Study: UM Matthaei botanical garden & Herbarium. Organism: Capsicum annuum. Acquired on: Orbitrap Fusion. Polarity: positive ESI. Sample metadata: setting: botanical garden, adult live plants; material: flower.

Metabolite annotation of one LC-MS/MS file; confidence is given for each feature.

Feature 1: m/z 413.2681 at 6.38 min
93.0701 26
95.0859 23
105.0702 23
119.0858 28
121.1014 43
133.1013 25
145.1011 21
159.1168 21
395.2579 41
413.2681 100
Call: The ion is C26H37O4+.
Peaks:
  413.2681 = precursor
  395.2579 = C26H35O3+ (loss of H2O)
  159.1168 = C12H15+
  145.1011 = C11H13+
  133.1013 = C10H13+
  121.1014 = C9H13+
  119.0858 = C9H11+
  105.0702 = C8H9+
  95.0859 = C7H11+
  93.0701 = C7H9+

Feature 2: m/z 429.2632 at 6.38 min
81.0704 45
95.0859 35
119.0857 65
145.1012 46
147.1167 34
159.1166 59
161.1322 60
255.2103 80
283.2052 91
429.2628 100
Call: The ion is C26H37O5+.
Peaks:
  429.2628 = precursor
  283.2052 = C20H27O+
  255.2103 = C19H27+
  161.1322 = C12H17+
  159.1166 = C12H15+
  147.1167 = C11H15+
  145.1012 = C11H13+
  119.0857 = C9H11+
  95.0859 = C7H11+
  81.0704 = C6H9+

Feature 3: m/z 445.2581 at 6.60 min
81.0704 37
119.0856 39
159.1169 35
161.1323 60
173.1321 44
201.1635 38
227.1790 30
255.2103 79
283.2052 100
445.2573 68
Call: The ion is C26H37O6+.
Peaks:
  445.2573 = precursor
  283.2052 = C20H27O+
  255.2103 = C19H27+
  227.1790 = C17H23+
  201.1635 = C15H21+
  173.1321 = C13H17+
  161.1323 = C12H17+
  159.1169 = C12H15+
  119.0856 = C9H11+
  81.0704 = C6H9+

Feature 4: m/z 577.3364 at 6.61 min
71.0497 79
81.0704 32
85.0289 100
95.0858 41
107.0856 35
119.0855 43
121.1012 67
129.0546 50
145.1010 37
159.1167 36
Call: The ion is C32H49O9+.
Peaks:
  159.1167 = C12H15+
  145.1010 = C11H13+
  129.0546 = C6H9O3+
  121.1012 = C9H13+
  119.0855 = C9H11+
  107.0856 = C8H11+
  95.0858 = C7H11+
  85.0289 = C4H5O2+
  81.0704 = C6H9+
  71.0497 = C4H7O+

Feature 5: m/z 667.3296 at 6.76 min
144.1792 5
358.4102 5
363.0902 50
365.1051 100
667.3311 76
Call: The ion is C32H52NaO13+.
Peaks:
  667.3311 = precursor
  365.1051 = C12H22NaO11+
  363.0902 = C12H20NaO11+

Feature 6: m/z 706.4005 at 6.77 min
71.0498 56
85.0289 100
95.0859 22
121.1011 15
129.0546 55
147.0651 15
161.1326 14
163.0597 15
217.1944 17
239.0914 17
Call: C34H60NO14+; most likely C34H56O14 as [M+NH4]+. No structure assigned.
Peaks:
  239.0914 = C12H15O5+
  217.1944 = C16H25+
  163.0597 = C6H11O5+
  161.1326 = C12H17+
  147.0651 = C6H11O4+
  129.0546 = C6H9O3+
  121.1011 = C9H13+
  95.0859 = C7H11+
  85.0289 = C4H5O2+
  71.0498 = C4H7O+

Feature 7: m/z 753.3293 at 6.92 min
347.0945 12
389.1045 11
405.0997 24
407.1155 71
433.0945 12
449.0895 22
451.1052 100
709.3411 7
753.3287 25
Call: C35H54NaO16+; most likely C35H54O16 as [M+Na]+. No structure assigned.
Peaks:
  753.3287 = precursor
  709.3411 = C34H54NaO14+ (loss of CO2)
  451.1052 = C15H24NaO14+
  449.0895 = C15H22NaO14+
  433.0945 = C15H22NaO13+
  407.1155 = C14H24NaO12+
  405.0997 = C14H22NaO12+
  389.1045 = C14H22NaO11+
  347.0945 = C12H20NaO10+

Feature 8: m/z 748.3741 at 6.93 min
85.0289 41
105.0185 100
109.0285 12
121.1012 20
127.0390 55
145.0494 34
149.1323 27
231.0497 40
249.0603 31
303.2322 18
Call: C35H58NO16+; most likely C35H54O16 as [M+NH4]+. No structure assigned.
Peaks:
  303.2322 = C20H31O2+
  249.0603 = C9H13O8+
  231.0497 = C9H11O7+
  149.1323 = C11H17+
  145.0494 = C6H9O4+
  127.0390 = C6H7O3+
  121.1012 = C9H13+
  109.0285 = C6H5O2+
  105.0185 = C3H5O4+
  85.0289 = C4H5O2+
